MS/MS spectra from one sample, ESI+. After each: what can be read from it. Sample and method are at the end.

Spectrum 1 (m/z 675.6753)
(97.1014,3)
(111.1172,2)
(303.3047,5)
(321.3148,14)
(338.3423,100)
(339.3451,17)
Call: Composition C44H87N2O2+; not identified further. Class: Fatty Acyls. Retention time: 848 s.
Peaks: 338.3423: C22H44NO+ | 321.3148: C22H41O+ | 303.3047: C22H39+

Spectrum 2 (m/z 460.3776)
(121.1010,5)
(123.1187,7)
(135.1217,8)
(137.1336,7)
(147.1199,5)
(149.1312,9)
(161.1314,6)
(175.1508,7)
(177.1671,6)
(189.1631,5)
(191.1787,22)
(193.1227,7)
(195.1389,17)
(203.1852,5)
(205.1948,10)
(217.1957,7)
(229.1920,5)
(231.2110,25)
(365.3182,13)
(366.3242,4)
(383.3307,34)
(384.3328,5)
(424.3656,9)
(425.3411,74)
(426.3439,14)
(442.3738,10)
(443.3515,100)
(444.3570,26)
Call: Best ion formula, uncertain: C29H50NO3+. Retention time: 867 s.
Peaks: 443.3515: C29H47O3+ (NH3 lost) | 425.3411: C29H45O2+ (H2O + NH3 lost) | 383.3307: C27H43O+ (C2H7NO2 lost) | 365.3182: C27H41+ (C2H9NO3 lost) | 231.2110: C17H27+ | 217.1957: C16H25+ | 205.1948: C15H25+ | 193.1227: C12H17O2+ | 191.1787: C14H23+ | 189.1631: C14H21+ | 161.1314: C12H17+ | 149.1312: C11H17+

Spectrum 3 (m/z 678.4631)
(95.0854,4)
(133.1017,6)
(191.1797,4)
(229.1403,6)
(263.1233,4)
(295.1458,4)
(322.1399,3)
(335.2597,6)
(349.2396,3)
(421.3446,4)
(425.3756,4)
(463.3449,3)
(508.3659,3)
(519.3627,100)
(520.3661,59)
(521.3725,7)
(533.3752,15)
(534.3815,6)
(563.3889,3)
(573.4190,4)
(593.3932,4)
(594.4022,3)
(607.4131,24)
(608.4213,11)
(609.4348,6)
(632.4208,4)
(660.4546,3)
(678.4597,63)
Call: Unassigned. Retention time: 835 s.

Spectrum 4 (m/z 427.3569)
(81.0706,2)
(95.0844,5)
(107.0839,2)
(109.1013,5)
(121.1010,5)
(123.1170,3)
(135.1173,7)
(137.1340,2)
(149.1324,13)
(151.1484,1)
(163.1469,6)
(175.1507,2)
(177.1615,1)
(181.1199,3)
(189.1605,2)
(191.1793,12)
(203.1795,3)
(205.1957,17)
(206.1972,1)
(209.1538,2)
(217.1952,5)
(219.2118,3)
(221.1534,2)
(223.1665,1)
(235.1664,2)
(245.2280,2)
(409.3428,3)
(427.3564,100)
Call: Composition C29H47O2+; not identified further. Retention time: 909 s.
Peaks: 427.3564: C29H47O2+ precursor | 409.3428: C29H45O+ (H2O lost) | 221.1534: C14H21O2+ | 217.1952: C16H25+ | 209.1538: C13H21O2+ | 205.1957: C15H25+ | 203.1795: C15H23+ | 191.1793: C14H23+ | 163.1469: C12H19+ | 151.1484: C11H19+ | 149.1324: C11H17+ | 135.1173: C10H15+ | 123.1170: C9H15+ | 109.1013: C8H13+ | 95.0844: C7H11+ | 81.0706: C6H9+

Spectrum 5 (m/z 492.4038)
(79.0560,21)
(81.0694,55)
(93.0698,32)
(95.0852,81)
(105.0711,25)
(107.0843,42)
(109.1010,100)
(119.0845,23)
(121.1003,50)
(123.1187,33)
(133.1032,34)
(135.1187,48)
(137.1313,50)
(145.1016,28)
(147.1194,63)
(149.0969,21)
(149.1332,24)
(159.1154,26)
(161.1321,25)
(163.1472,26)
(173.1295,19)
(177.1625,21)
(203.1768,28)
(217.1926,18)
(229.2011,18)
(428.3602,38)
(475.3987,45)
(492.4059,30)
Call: Composition C30H54NO4+; not identified further. Class: Prenol lipids. Retention time: 807 s.
Peaks: 492.4059: C30H54NO4+ precursor | 475.3987: C30H53NO3+• | 177.1625: C13H21+ | 163.1472: C12H19+ | 161.1321: C12H17+ | 159.1154: C12H15+ | 145.1016: C11H13+ | 137.1313: C10H17+ | 119.0845: C9H11+ | 109.1010: C8H13+ | 107.0843: C8H11+ | 95.0852: C7H11+ | 93.0698: C7H9+ | 81.0694: C6H9+

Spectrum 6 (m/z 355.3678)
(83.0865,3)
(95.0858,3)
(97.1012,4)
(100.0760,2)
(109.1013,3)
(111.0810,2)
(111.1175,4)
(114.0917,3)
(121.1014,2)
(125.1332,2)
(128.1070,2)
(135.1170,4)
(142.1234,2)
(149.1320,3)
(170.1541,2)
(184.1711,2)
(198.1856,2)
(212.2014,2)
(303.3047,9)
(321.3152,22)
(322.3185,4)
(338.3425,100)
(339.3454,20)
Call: Best ion formula, uncertain: C22H47N2O+. Retention time: 849 s.
Peaks: 338.3425: C22H44NO+ (NH3 lost) | 97.1012: C7H13+

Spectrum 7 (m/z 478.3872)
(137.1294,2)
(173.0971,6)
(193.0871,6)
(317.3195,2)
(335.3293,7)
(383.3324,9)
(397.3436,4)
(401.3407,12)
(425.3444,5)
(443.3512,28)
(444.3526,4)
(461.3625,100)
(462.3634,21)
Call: Ion C29H52NO4+, likely [M+NH4]+ of C29H48O4; structure open. Retention time: 894 s.
Peaks: 461.3625: C29H49O4+ (NH3 lost) | 443.3512: C29H47O3+ (H2O + NH3 lost) | 401.3407: C27H45O2+ (C2H7NO2 lost) | 335.3293: C23H43O+

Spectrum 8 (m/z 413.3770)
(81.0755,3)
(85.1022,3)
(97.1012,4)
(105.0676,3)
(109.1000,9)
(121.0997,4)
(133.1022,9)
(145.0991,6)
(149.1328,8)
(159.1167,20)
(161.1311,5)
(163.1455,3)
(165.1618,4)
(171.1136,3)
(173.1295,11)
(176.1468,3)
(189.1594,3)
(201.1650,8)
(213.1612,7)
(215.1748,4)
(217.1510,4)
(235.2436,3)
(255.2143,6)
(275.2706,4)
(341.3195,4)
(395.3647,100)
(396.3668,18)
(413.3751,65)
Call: Composition C29H49O+; not identified further. Retention time: 877 s.
Peaks: 413.3751: C29H49O+ precursor | 395.3647: C29H47+ (H2O lost) | 161.1311: C12H17+ | 159.1167: C12H15+ | 149.1328: C11H17+ | 109.1000: C8H13+ | 97.1012: C7H13+

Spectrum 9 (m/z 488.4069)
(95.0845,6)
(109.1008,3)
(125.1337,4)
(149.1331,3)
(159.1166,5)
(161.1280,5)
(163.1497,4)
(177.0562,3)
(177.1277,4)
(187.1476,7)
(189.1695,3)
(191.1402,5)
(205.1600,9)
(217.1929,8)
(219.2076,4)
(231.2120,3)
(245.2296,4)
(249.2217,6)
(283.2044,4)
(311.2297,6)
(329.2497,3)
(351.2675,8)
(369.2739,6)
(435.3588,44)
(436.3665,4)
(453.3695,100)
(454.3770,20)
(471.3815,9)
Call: Ion C31H54NO3+, likely [M+NH4]+ of C31H50O3; structure open. Retention time: 874 s.
Peaks: 471.3815: C31H51O3+ (NH3 lost) | 454.3770: C31H50O2+• | 453.3695: C31H49O2+ (H2O + NH3 lost) | 435.3588: C31H47O+ (2 H2O + NH3 lost) | 249.2217: C17H29O+ | 217.1929: C16H25+ | 187.1476: C14H19+ | 177.1277: C12H17O+ | 159.1166: C12H15+ | 95.0845: C7H11+

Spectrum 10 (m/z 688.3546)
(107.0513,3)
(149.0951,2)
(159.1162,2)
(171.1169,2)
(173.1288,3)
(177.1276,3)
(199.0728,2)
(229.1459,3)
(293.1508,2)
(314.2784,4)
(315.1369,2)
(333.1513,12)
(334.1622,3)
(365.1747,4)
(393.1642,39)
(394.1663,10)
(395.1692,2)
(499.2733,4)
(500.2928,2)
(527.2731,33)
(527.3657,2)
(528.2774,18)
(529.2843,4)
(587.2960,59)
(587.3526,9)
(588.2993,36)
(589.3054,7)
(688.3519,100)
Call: Unassigned. Retention time: 767 s.

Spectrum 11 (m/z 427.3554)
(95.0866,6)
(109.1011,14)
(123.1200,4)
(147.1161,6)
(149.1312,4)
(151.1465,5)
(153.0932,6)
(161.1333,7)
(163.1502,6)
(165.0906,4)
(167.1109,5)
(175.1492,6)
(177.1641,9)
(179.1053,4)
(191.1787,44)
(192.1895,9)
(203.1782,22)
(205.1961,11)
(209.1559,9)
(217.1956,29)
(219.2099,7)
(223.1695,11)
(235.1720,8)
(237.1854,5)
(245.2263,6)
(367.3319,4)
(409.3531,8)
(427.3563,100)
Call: Composition C29H47O2+; not identified further. Retention time: 856 s.
Peaks: 427.3563: C29H47O2+ precursor | 245.2263: C18H29+ | 237.1854: C15H25O2+ | 223.1695: C14H23O2+ | 219.2099: C16H27+ | 217.1956: C16H25+ | 203.1782: C15H23+ | 191.1787: C14H23+ | 179.1053: C11H15O2+ | 177.1641: C13H21+ | 165.0906: C10H13O2+ | 151.1465: C11H19+ | 149.1312: C11H17+ | 147.1161: C11H15+ | 109.1011: C8H13+

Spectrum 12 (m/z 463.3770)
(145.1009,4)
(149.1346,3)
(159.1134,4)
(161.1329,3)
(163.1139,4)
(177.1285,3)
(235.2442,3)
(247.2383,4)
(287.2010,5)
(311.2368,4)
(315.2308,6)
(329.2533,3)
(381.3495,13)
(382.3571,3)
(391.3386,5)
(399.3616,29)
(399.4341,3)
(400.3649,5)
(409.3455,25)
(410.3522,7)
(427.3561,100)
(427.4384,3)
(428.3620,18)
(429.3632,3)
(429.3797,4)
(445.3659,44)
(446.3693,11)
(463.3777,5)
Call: Ion C29H51O4+, likely [M+H]+ of C29H50O4; structure open. Retention time: 770 s.
Peaks: 463.3777: C29H51O4+ precursor | 445.3659: C29H49O3+ (H2O lost) | 427.3561: C29H47O2+ (2 H2O lost) | 409.3455: C29H45O+ (3 H2O lost) | 399.3616: C28H47O+ (CH2O2 + H2O lost) | 381.3495: C28H45+ (CH6O4 lost)

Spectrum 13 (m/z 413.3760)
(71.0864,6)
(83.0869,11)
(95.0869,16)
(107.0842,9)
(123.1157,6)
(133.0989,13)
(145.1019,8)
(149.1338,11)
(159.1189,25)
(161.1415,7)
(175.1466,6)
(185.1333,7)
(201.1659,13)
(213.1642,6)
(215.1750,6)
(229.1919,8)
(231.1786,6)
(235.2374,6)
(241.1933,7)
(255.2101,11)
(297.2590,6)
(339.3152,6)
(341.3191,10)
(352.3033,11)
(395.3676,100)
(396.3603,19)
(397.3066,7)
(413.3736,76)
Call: Composition C29H49O+; not identified further. Class: Steroids and steroid derivatives. Retention time: 914 s.
Peaks: 413.3736: C29H49O+ precursor | 395.3676: C29H47+ (H2O lost) | 341.3191: C25H41+ (C4H8O lost) | 255.2101: C19H27+ | 241.1933: C18H25+ | 213.1642: C16H21+ | 175.1466: C13H19+ | 123.1157: C9H15+ | 107.0842: C8H11+

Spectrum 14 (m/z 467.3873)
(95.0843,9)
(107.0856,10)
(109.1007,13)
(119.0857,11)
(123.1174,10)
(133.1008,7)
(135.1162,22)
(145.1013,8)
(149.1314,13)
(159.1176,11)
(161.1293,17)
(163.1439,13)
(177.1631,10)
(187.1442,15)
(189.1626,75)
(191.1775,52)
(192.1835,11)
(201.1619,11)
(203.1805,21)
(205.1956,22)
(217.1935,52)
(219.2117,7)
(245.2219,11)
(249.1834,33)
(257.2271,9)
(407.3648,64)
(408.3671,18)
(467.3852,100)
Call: Composition C32H51O2+; not identified further. Class: Prenol lipids. Retention time: 925 s.
Peaks: 467.3852: C32H51O2+ precursor | 407.3648: C30H47+ (C2H4O2 lost) | 257.2271: C19H29+ | 249.1834: C16H25O2+ | 217.1935: C16H25+ | 205.1956: C15H25+ | 201.1619: C15H21+ | 191.1775: C14H23+ | 189.1626: C14H21+ | 177.1631: C13H21+ | 149.1314: C11H17+ | 145.1013: C11H13+ | 135.1162: C10H15+ | 123.1174: C9H15+ | 119.0857: C9H11+ | 109.1007: C8H13+ | 107.0856: C8H11+ | 95.0843: C7H11+

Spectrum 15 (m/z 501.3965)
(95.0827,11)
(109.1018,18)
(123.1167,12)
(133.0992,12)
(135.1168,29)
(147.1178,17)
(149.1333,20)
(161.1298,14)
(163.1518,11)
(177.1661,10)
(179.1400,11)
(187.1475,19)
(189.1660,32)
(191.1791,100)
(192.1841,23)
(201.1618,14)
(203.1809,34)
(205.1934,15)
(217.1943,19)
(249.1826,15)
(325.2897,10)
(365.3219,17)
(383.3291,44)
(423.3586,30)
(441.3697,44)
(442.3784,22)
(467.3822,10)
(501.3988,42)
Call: Composition C32H53O4+; not identified further. Class: Prenol lipids. Retention time: 913 s.
Peaks: 442.3784: C30H50O2+• | 441.3697: C30H49O2+ (C2H4O2 lost) | 423.3586: C30H47O+ (C2H6O3 lost) | 383.3291: C27H43O+ | 325.2897: C24H37+ | 249.1826: C16H25O2+ | 217.1943: C16H25+ | 205.1934: C15H25+ | 201.1618: C15H21+ | 191.1791: C14H23+ | 187.1475: C14H19+ | 135.1168: C10H15+ | 123.1167: C9H15+ | 109.1018: C8H13+

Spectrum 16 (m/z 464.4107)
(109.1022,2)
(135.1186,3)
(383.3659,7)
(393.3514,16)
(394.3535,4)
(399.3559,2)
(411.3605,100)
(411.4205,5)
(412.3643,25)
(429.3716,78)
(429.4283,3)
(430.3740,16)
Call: Ion C29H54NO3+, likely [M+NH4]+ of C29H50O3; structure open. Retention time: 862 s.
Peaks: 429.3716: C29H49O2+ (H2O + NH3 lost) | 411.3605: C29H47O+ (2 H2O + NH3 lost) | 393.3514: C29H45+ (H9NO3 lost) | 383.3659: C28H47+ (CH7NO3 lost)

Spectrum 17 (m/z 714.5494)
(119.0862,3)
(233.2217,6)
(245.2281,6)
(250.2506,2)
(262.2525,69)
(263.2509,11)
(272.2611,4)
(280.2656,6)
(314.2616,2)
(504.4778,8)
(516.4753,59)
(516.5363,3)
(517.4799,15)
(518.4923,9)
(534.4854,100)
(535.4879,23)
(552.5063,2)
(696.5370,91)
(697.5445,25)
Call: Ion C40H76NO9+, likely [M+H]+ of C40H75NO9; structure open. Class: Sphingolipids. Retention time: 878 s.
Peaks: 697.5445: C40H75NO8+• | 696.5370: C40H74NO8+ (H2O lost) | 534.4854: C34H64NO3+ | 518.4923: C34H64NO2+ | 516.4753: C34H62NO2+ | 504.4778: C33H62NO2+ | 262.2525: C18H32N+

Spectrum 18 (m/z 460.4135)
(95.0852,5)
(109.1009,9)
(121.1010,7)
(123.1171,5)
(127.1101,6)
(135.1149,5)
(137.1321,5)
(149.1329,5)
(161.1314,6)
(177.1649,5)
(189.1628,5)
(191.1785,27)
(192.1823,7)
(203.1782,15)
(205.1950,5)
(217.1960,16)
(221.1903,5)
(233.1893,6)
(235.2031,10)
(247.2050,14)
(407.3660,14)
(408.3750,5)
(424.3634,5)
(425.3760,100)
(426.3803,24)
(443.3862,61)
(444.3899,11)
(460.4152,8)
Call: Composition C30H54NO2+; not identified further. Retention time: 836 s.
Peaks: 460.4152: C30H54NO2+ precursor | 443.3862: C30H51O2+ (NH3 lost) | 425.3760: C30H49O+ (H2O + NH3 lost) | 407.3660: C30H47+ (2 H2O + NH3 lost) | 247.2050: C17H27O+ | 233.1893: C16H25O+ | 221.1903: C15H25O+ | 205.1950: C15H25+ | 203.1782: C15H23+ | 191.1785: C14H23+ | 189.1628: C14H21+ | 161.1314: C12H17+ | 149.1329: C11H17+ | 137.1321: C10H17+ | 123.1171: C9H15+ | 109.1009: C8H13+ | 95.0852: C7H11+

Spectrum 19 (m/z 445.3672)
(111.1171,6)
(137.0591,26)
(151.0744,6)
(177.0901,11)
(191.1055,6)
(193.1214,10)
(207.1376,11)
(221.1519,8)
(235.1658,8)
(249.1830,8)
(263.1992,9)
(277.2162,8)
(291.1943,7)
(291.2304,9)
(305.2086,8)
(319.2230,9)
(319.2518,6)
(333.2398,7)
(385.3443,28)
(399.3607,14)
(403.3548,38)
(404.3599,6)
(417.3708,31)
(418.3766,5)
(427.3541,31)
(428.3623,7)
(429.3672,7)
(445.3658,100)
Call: Composition C29H49O3+; not identified further. Class: Prenol lipids. Retention time: 926 s.
Peaks: 445.3658: C29H49O3+ precursor | 428.3623: C29H48O2+• | 427.3541: C29H47O2+ (H2O lost) | 417.3708: C28H49O2+ (CO lost) | 403.3548: C27H47O2+ (C2H2O lost) | 399.3607: C28H47O+ (CH2O2 lost) | 385.3443: C27H45O+ (C2H4O2 lost) | 333.2398: C21H33O3+ | 305.2086: C19H29O3+ | 291.2304: C19H31O2+ | 291.1943: C18H27O3+ | 277.2162: C18H29O2+ | 263.1992: C17H27O2+ | 249.1830: C16H25O2+ | 221.1519: C14H21O2+ | 207.1376: C13H19O2+ | 193.1214: C12H17O2+ | 191.1055: C12H15O2+ | 177.0901: C11H13O2+ | 151.0744: C9H11O2+ | 137.0591: C8H9O2+ | 111.1171: C8H15+

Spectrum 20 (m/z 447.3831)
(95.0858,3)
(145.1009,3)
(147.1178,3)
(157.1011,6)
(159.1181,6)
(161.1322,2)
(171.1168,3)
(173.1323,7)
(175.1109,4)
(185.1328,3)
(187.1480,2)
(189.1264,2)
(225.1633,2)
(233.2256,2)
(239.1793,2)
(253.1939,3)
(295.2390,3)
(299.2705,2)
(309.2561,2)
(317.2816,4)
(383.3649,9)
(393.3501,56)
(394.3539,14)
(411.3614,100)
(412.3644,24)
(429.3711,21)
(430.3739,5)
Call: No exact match. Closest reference: cholestan-6-oxo-3,5-diol (LMST01010126), CC(C)CCCC(C)C1CCC2C3CC(=O)C4(O)CC(O)CCC4(C)C3CCC12C ([M+H]+ 419.3520), shifted by +28.0313 (+C2H4). So [M+H]+ of C29H50O3. Treat the relationship as a lead only. Retention time: 895 s.
Peaks: 429.3711: C29H49O2+ (H2O lost) | 411.3614: C29H47O+ (2 H2O lost) | 393.3501: C29H45+ (3 H2O lost) | 383.3649: C28H47+ (CH2O2 + H2O lost) | 239.1793: C18H23+ | 233.2256: C17H29+ | 189.1264: C13H17O+ | 187.1480: C14H19+ | 185.1328: C14H17+ | 175.1109: C12H15O+ | 173.1323: C13H17+ | 171.1168: C13H15+ | 157.1011: C12H13+ | 145.1009: C11H13+ | 95.0858: C7H11+

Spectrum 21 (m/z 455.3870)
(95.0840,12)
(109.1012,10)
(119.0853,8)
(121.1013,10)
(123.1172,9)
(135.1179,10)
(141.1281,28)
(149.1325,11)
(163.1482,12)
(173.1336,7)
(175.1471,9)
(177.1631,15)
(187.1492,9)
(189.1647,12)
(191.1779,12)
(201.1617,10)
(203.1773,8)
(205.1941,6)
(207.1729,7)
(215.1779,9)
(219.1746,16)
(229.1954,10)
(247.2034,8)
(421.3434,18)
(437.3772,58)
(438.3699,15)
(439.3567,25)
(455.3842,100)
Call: Composition C31H51O2+; not identified further. Retention time: 805 s.
Peaks: 455.3842: C31H51O2+ precursor | 439.3567: C30H47O2+ (CH4 lost) | 437.3772: C31H49O+ (H2O lost) | 421.3434: C30H45O+ (CH6O lost) | 247.2034: C17H27O+ | 229.1954: C17H25+ | 219.1746: C15H23O+ | 215.1779: C16H23+ | 207.1729: C14H23O+ | 205.1941: C15H25+ | 191.1779: C14H23+ | 177.1631: C13H21+ | 175.1471: C13H19+ | 163.1482: C12H19+ | 149.1325: C11H17+ | 123.1172: C9H15+ | 119.0853: C9H11+ | 109.1012: C8H13+

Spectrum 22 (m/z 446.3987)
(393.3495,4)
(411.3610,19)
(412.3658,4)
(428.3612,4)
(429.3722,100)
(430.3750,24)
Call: Composition C29H52NO2+; not identified further. Retention time: 910 s.
Peaks: 429.3722: C29H49O2+ (NH3 lost) | 411.3610: C29H47O+ (H2O + NH3 lost) | 393.3495: C29H45+ (2 H2O + NH3 lost)

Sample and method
Source given for the study: eudicotyledons
Instrument: Maxis II q-TOF
Preparation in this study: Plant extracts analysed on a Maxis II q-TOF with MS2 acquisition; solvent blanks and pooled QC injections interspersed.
Study design: Untargeted LC-MS/MS profiling of various Euphorbia species and plant parts (stems, trunks, pools) with QC and solvent blank runs. The design compares species, with no intervention.
Data set: Various plant parts
